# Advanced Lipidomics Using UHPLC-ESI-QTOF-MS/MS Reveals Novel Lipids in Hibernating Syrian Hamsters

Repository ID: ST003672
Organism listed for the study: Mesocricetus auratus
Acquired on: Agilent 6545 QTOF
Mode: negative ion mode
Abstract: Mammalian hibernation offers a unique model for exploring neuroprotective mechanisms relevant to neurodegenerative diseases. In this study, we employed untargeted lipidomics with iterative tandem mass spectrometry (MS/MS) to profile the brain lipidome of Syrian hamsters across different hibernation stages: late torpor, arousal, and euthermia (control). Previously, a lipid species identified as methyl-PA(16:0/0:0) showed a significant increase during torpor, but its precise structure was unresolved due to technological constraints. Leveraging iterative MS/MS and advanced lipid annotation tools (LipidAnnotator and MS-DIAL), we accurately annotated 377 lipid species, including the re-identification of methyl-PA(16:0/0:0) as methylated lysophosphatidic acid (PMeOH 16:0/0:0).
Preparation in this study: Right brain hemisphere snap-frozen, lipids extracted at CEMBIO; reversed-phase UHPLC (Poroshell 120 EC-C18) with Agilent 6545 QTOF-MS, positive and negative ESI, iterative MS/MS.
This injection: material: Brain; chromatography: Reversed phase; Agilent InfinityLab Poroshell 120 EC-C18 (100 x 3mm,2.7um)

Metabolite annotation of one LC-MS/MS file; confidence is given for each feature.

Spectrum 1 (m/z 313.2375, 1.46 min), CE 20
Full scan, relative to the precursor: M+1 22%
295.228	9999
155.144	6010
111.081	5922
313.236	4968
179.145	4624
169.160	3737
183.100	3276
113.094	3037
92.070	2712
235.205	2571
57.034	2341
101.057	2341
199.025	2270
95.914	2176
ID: Composition C18H33O4-; not identified further.
Fragment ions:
- 57.034 = C3H5O-
- 111.081 = C7H11O-
- 155.144 = C10H19O-
- 169.160 = C11H21O-
- 295.228 = C18H31O3- loss of H2O
- 313.236 = C18H33O4- precursor

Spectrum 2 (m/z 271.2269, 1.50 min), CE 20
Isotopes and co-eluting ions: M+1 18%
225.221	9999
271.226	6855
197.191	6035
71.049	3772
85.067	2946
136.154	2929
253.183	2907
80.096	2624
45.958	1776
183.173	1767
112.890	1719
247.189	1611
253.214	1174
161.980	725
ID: No confident match or formula.

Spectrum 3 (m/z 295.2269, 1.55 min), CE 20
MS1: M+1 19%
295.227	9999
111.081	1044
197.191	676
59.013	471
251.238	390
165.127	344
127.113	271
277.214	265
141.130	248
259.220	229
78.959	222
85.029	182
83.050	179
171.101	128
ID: Composition C18H31O3-; not identified further.
Fragment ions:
- 59.013 = C2H3O2-
- 83.050 = C5H7O-
- 85.029 = C4H5O2-
- 111.081 = C7H11O-
- 127.113 = C8H15O-
- 197.191 = C13H25O- loss of C5H6O2
- 251.238 = C17H31O- loss of CO2
- 295.227 = C18H31O3- precursor

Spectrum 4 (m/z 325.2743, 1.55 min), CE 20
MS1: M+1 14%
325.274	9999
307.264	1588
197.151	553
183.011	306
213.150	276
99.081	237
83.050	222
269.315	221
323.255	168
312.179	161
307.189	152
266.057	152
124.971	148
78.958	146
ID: Composition C20H37O3-; not identified further.
Fragment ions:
- 83.050 = C5H7O-
- 99.081 = C6H11O-
- 213.150 = C12H21O3-
- 307.264 = C20H35O2- loss of H2O
- 325.274 = C20H37O3- precursor

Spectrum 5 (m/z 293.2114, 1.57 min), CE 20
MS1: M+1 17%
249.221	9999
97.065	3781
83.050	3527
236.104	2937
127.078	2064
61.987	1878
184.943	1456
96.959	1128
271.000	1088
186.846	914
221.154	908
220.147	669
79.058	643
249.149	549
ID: Composition C18H29O3-; not identified further.
Fragment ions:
- 83.050 = C5H7O-
- 97.065 = C6H9O-
- 221.154 = C14H21O2- loss of C4H8O
- 249.149 = C15H21O3- loss of C3H8
- 249.221 = C17H29O- loss of CO2

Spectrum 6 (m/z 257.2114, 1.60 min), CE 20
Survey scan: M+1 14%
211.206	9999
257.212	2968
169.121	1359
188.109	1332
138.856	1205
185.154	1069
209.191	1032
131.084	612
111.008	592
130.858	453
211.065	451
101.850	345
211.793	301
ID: Composition C15H29O3-; not identified further.
Fragment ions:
- 185.154 = C11H21O2- loss of C4H8O
- 209.191 = C14H25O- loss of CH4O2
- 211.206 = C14H27O- loss of CH2O2
- 257.212 = C15H29O3- precursor

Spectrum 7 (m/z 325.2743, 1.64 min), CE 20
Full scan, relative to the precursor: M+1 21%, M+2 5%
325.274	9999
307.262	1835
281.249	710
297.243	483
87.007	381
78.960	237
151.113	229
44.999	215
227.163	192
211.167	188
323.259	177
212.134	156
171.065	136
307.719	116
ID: Composition C20H37O3-; not identified further.
Fragment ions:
- 44.999 = CHO2-
- 151.113 = C10H15O-
- 297.243 = C18H33O3- loss of C2H4
- 307.262 = C20H35O2- loss of H2O
- 325.274 = C20H37O3- precursor

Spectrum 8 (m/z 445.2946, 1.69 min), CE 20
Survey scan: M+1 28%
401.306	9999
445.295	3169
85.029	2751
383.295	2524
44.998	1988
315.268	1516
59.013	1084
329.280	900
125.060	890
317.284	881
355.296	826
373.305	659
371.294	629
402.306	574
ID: Composition C27H41O5-; not identified further.
Fragment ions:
- 44.998 = CHO2-
- 59.013 = C2H3O2-
- 85.029 = C4H5O2-
- 125.060 = C7H9O2-
- 315.268 = C22H35O-
- 317.284 = C22H37O-
- 371.294 = C25H39O2- loss of C2H2O3
- 383.295 = C26H39O2- loss of CH2O3
- 401.306 = C26H41O3- loss of CO2
- 445.295 = C27H41O5- precursor
Structure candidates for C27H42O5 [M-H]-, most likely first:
- 14% CC1CC(C(=O)O)OC2C1C1(C)CCC34CC35CCC(O)C(C)(C)C5CCC4C1(C)C2O
- 86% something else

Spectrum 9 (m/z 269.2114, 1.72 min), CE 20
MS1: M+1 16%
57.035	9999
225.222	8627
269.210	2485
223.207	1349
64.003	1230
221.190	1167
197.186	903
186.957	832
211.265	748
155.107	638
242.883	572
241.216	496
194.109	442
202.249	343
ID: Composition C16H29O3-; not identified further.
Fragment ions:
- 57.035 = C3H5O-
- 155.107 = C9H15O2-
- 221.190 = C15H25O- loss of CH4O2
- 223.207 = C15H27O- loss of CH2O2
- 225.222 = C15H29O- loss of CO2
- 241.216 = C15H29O2- loss of CO
- 269.210 = C16H29O3- precursor

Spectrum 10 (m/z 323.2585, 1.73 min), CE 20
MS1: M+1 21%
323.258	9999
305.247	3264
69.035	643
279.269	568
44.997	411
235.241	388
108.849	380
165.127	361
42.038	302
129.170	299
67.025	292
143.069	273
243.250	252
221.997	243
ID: Composition C20H35O3-; not identified further.
Fragment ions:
- 69.035 = C4H5O-
- 279.269 = C19H35O- loss of CO2
- 305.247 = C20H33O2- loss of H2O
- 323.258 = C20H35O3- precursor

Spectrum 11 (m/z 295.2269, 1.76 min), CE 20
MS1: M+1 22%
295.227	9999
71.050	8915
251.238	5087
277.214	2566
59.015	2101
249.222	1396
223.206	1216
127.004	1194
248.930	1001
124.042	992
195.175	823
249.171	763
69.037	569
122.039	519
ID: Composition C18H31O3-; not identified further.
Fragment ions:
- 59.015 = C2H3O2-
- 71.050 = C4H7O-
- 195.175 = C13H23O-
- 223.206 = C15H27O- loss of C3H4O2
- 249.222 = C17H29O- loss of CH2O2
- 251.238 = C17H31O- loss of CO2
- 295.227 = C18H31O3- precursor

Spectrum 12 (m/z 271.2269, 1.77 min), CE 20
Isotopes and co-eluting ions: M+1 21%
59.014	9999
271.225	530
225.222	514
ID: Composition C16H31O3-; not identified further.
Fragment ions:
- 59.014 = C2H3O2-
- 225.222 = C15H29O- loss of CH2O2
- 271.225 = C16H31O3- precursor

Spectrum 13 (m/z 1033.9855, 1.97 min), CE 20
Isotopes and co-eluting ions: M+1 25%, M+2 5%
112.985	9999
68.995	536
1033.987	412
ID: No annotation.

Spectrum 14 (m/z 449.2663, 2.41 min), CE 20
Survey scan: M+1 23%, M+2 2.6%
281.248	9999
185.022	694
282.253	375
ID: Likely formula C22H43O7P ([M-H]-, ion C22H42O7P-).
Fragment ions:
- 185.022 = C4H10O6P-
- 281.248 = C18H33O2-
Structure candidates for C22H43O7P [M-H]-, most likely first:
- 47% CCCCCCCCC=CCCCCCCCC(=O)OCC(O)COP(=O)(O)OC
- 17% CCCCCCCCC=CCCCCCCCC(=O)OC(CO)COP(=O)(O)OC
- 4% (2-methoxy-3-phosphonooxypropyl) (Z)-octadec-9-enoate, CCCCCCCCC=CCCCCCCCC(=O)OCC(COP(=O)(O)O)OC
- 32% something else

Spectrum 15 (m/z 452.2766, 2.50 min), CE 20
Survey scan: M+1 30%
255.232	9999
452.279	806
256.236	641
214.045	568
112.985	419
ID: lysophosphatidylethanolamine; LPE 16:0; C21H44NO7P; [M-H]-.
Fragment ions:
- 255.232 = C16H31O2-
- 452.279 = C21H43NO7P- precursor

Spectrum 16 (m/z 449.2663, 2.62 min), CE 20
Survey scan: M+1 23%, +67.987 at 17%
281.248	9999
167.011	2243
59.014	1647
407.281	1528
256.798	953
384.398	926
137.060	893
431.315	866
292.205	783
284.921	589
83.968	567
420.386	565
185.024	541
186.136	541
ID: Composition C22H42O7P-; not identified further. Class: Glycerophospholipids.
Fragment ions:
- 59.014 = C2H3O2-
- 137.060 = C8H9O2-
- 167.011 = C4H8O5P-
- 281.248 = C18H33O2-

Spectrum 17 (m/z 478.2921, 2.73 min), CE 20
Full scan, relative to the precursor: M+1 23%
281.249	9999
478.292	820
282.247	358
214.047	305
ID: Fragments are those of a lysophosphatidylethanolamine. Mass fits LPE 18:1, C23H46NO7P, as [M-H]-.
Fragment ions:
- 281.249 = C18H33O2-
- 478.292 = C23H45NO7P- precursor

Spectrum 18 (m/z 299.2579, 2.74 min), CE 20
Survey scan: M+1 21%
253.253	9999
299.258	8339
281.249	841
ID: Composition C18H35O3-; not identified further.
Fragment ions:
- 253.253 = C17H33O- loss of CH2O2
- 281.249 = C18H33O2- loss of H2O
- 299.258 = C18H35O3- precursor

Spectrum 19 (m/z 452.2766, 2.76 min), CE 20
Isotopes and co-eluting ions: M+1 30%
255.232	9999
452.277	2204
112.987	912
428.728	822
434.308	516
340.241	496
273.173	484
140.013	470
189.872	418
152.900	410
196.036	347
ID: lysophosphatidylethanolamine; LPE 16:0; C21H44NO7P; [M-H]-.
Fragment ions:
- 112.987 = C4HO4-
- 255.232 = C16H31O2-
- 452.277 = C21H43NO7P- precursor

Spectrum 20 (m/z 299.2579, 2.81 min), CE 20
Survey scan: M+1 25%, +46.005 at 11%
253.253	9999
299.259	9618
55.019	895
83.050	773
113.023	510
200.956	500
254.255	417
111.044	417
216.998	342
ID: Composition C18H35O3-; not identified further.
Fragment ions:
- 55.019 = C3H3O-
- 83.050 = C5H7O-
- 253.253 = C17H33O- loss of CH2O2
- 299.259 = C18H35O3- precursor

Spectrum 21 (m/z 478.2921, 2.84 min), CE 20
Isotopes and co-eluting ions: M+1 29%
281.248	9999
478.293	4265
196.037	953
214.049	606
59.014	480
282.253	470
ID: Lipid: LPE 18:1 (C23H46NO7P, [M-H]-).
Fragment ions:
- 59.014 = C2H3O2-
- 196.037 = C5H11NO5P-
- 214.049 = C5H13NO6P-
- 281.248 = C18H33O2-
- 478.293 = C23H45NO7P- precursor

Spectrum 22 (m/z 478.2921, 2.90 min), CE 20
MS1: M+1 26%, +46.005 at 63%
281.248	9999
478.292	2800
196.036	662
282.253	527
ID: Level 3: LPE 18:1 | C23H46NO7P | [M-H]-.
Fragment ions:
- 281.248 = C18H33O2-
- 478.292 = C23H45NO7P- precursor

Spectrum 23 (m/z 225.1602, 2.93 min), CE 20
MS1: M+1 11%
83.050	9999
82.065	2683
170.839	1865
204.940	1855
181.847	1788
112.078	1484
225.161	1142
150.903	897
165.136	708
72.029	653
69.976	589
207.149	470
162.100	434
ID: Composition C12H21N2O2-; not identified further.
Fragment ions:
- 83.050 = C5H7O-
- 207.149 = C12H19N2O- loss of H2O
- 225.161 = C12H21N2O2- precursor
Structure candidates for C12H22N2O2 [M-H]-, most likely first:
- 17% 1,8-diazacyclotetradeca-7,14-diene-7,14-diol, OC1=NCCCCCC(O)=NCCCCC1
- 83% something else

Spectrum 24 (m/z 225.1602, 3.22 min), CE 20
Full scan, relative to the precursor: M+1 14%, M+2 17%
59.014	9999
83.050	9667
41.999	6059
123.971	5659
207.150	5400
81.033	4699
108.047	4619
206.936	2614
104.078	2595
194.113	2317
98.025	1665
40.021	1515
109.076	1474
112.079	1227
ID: Composition C12H21N2O2-; not identified further.
Fragment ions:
- 41.999 = CNO-
- 59.014 = C2H3O2-
- 81.033 = C5H5O-
- 83.050 = C5H7O-
- 98.025 = C4H4NO2-
- 109.076 = C6H9N2-
- 207.150 = C12H19N2O- loss of H2O

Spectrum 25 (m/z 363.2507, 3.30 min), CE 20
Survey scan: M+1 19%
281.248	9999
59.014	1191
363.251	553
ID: Likely formula C20H38O4 ([M+Na-2H]-, ion C20H36NaO4-). Another ion of the same compound would help confirm this.
Fragment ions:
- 59.014 = C2H3O2-
- 281.248 = C18H33O2- loss of C2H3NaO2
- 363.251 = C20H36NaO4- precursor

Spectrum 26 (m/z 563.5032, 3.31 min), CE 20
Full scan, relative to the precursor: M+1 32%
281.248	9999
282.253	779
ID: Composition C36H67O4-; not identified further. Class: Fatty Acyls.
Fragment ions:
- 281.248 = C18H33O2-

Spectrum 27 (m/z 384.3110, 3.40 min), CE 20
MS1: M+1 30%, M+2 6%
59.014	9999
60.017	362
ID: Tentative composition C22H42NO4-.
Fragment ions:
- 59.014 = C2H3O2-

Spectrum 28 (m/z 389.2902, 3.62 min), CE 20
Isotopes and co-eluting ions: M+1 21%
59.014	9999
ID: Composition C21H41O6-; not identified further.
Fragment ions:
- 59.014 = C2H3O2-

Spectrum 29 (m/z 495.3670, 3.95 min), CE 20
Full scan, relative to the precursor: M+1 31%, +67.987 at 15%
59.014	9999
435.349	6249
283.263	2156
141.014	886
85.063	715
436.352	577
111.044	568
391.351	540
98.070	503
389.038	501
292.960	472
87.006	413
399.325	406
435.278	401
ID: Composition C29H51O6-; not identified further.
Fragment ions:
- 59.014 = C2H3O2-
- 111.044 = C6H7O2-
- 283.263 = C18H35O2-
- 399.325 = C27H43O2- loss of C2H8O4

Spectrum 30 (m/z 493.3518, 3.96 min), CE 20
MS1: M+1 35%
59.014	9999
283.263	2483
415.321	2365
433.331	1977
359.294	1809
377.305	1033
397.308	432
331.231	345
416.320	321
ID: Composition C29H49O6-; not identified further.
Fragment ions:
- 59.014 = C2H3O2-
- 283.263 = C18H35O2-
- 359.294 = C24H39O2-
- 377.305 = C24H41O3-
- 415.321 = C27H43O3- loss of C2H6O3
- 433.331 = C27H45O4- loss of C2H4O2

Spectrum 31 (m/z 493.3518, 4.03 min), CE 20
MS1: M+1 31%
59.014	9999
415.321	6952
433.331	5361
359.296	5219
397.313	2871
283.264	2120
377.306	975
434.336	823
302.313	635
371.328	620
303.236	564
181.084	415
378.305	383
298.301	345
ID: Composition C29H49O6-; not identified further.
Fragment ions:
- 59.014 = C2H3O2-
- 283.264 = C18H35O2-
- 359.296 = C24H39O2-
- 377.306 = C24H41O3-
- 415.321 = C27H43O3- loss of C2H6O3
- 433.331 = C27H45O4- loss of C2H4O2

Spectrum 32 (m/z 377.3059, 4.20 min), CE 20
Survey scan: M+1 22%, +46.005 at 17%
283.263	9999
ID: Composition C24H41O3-; not identified further.
Fragment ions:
- 283.263 = C18H35O2- loss of C6H6O

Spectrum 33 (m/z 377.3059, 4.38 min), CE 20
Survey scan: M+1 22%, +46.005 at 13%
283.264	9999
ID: Composition C24H41O3-; not identified further.
Fragment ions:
- 283.264 = C18H35O2- loss of C6H6O
